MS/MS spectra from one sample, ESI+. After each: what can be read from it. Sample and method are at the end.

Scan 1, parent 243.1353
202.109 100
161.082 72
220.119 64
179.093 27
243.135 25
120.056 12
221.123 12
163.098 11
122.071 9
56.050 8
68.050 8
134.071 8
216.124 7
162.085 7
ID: Ion formula C12H15N6+; adduct and structure open. This ion alone may not settle the call. Confidence 0.97. RT 464 s.
Peaks:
m/z 56.050 C3H6N+ (C9H9N5 lost)
m/z 68.050 C4H6N+ (C8H9N5 lost)
m/z 120.056 C6H6N3+ (C6H9N3 lost)
m/z 122.071 C6H8N3+ (C6H7N3 lost)
m/z 134.071 C7H8N3+ (C5H7N3 lost)
m/z 161.082 C8H9N4+ (C4H6N2 lost)
m/z 163.098 C8H11N4+ (C4H4N2 lost)
m/z 202.109 C10H12N5+ (C2H3N lost)
m/z 216.124 C11H14N5+ (HCN lost)
m/z 243.135 C12H15N6+ (precursor)

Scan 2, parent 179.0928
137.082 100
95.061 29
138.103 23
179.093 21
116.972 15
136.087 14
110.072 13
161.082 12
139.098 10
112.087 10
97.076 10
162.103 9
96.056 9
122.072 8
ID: Ion formula C8H11N4O+; adduct and structure open. Confidence 0.96. RT 467 s.
Peaks:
m/z 95.061 C5H7N2+ (C3H4N2O lost)
m/z 96.056 C4H6N3+ (C4H5NO lost)
m/z 97.076 C5H9N2+ (C3H2N2O lost)
m/z 110.072 C5H8N3+ (C3H3NO lost)
m/z 112.087 C5H10N3+ (C3HNO lost)
m/z 122.072 C6H8N3+ (C2H3NO lost)
m/z 136.087 C7H10N3+ (HNCO lost)
m/z 137.082 C6H9N4+ (C2H2O lost)
m/z 161.082 C8H9N4+ (H2O lost)
m/z 179.093 C8H11N4O+ (precursor)

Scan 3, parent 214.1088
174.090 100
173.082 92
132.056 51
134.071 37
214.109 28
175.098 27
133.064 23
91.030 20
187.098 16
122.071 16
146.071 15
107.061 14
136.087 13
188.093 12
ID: Ion formula C11H12N5+; adduct and structure open. Confidence 0.96. RT 468 s.
Peaks:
m/z 91.030 C5H3N2+ (C6H9N3 lost)
m/z 107.061 C6H7N2+ (C5H5N3 lost)
m/z 122.071 C6H8N3+ (C5H4N2 lost)
m/z 132.056 C7H6N3+ (C4H6N2 lost)
m/z 133.064 C7H7N3+•
m/z 134.071 C7H8N3+ (C4H4N2 lost)
m/z 136.087 C7H10N3+ (C4H2N2 lost)
m/z 146.071 C8H8N3+ (C3H4N2 lost)
m/z 173.082 C9H9N4+ (C2H3N lost)
m/z 174.090 C9H10N4+•
m/z 175.098 C9H11N4+ (C2HN lost)
m/z 187.098 C10H11N4+ (HCN lost)
m/z 188.093 C9H10N5+ (C2H2 lost)
m/z 214.109 C11H12N5+ (precursor)

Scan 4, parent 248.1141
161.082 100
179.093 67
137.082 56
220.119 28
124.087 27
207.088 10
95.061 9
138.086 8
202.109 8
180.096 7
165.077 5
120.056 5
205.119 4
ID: Best ion formula, uncertain: C11H14N5O2+. Confidence 0.61. RT 472 s.
Peaks:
m/z 95.061 C5H7N2+ (C6H7N3O2 lost)
m/z 120.056 C6H6N3+ (C5H8N2O2 lost)
m/z 124.087 C6H10N3+ (C5H4N2O2 lost)
m/z 137.082 C6H9N4+ (C5H5NO2 lost)
m/z 161.082 C8H9N4+ (C3H5NO2 lost)
m/z 165.077 C7H9N4O+ (C4H5NO lost)
m/z 179.093 C8H11N4O+ (C3H3NO lost)
m/z 202.109 C10H12N5+ (CH2O2 lost)
m/z 207.088 C9H11N4O2+ (C2H3N lost)
m/z 220.119 C10H14N5O+ (CO lost)

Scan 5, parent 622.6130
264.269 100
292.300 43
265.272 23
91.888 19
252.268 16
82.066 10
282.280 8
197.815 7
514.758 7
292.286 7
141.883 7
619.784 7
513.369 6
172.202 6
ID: Cer 40:1;O2, C40H79NO3, [M+H]+; ceramide by its class-specific fragments. Only the total of carbons and double bonds is known. RT 484 s.
Peaks:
m/z 82.066 C5H8N+
m/z 252.268 C17H34N+
m/z 264.269 C18H34N+
m/z 282.280 C18H36NO+

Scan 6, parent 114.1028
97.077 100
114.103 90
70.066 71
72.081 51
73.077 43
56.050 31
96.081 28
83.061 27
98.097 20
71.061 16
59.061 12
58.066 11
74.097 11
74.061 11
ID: Ion formula C5H12N3+; adduct and structure open. Confidence 1.00. RT 490 s.
Peaks:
m/z 56.050 C3H6N+ (C2H6N2 lost)
m/z 58.066 C3H8N+ (C2H4N2 lost)
m/z 59.061 C2H7N2+ (C3H5N lost)
m/z 70.066 C4H8N+ (CH4N2 lost)
m/z 71.061 C3H7N2+ (C2H5N lost)
m/z 72.081 C4H10N+ (CH2N2 lost)
m/z 73.077 C3H9N2+ (C2H3N lost)
m/z 74.097 C4H12N+ (CN2 lost)
m/z 83.061 C4H7N2+ (CH5N lost)
m/z 97.077 C5H9N2+ (NH3 lost)
m/z 114.103 C5H12N3+ (precursor)

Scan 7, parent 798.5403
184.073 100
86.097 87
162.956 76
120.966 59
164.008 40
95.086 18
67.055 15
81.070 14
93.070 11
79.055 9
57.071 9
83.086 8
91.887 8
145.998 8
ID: Ion formula C45H78NNaO7P+; adduct and structure open. Class: Glycerophospholipids. This ion alone may not settle the call. Confidence 0.92. RT 497 s.
Peaks:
m/z 57.071 C4H9+
m/z 67.055 C5H7+
m/z 79.055 C6H7+
m/z 81.070 C6H9+
m/z 83.086 C6H11+
m/z 86.097 C5H12N+
m/z 93.070 C7H9+
m/z 95.086 C7H11+
m/z 145.998 C2H6NNaO3P+
m/z 164.008 C2H8NNaO4P+

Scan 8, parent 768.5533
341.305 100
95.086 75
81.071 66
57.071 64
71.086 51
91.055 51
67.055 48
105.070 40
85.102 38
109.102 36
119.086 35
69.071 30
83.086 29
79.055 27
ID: Ion formula C43H79NO8P+; adduct and structure open. Class: Glycerophospholipids. Confidence 0.97. RT 498 s.
Peaks:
m/z 57.071 C4H9+
m/z 67.055 C5H7+
m/z 69.071 C5H9+
m/z 71.086 C5H11+
m/z 79.055 C6H7+
m/z 81.071 C6H9+
m/z 83.086 C6H11+
m/z 85.102 C6H13+
m/z 91.055 C7H7+
m/z 95.086 C7H11+
m/z 105.070 C8H9+
m/z 109.102 C8H13+
m/z 119.086 C9H11+
m/z 341.305 C21H41O3+

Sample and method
Organism or sample type: Homo sapiens
Instrument: Q Exactive
Study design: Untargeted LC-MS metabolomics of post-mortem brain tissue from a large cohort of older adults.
Run details: material: brain tissue
Project: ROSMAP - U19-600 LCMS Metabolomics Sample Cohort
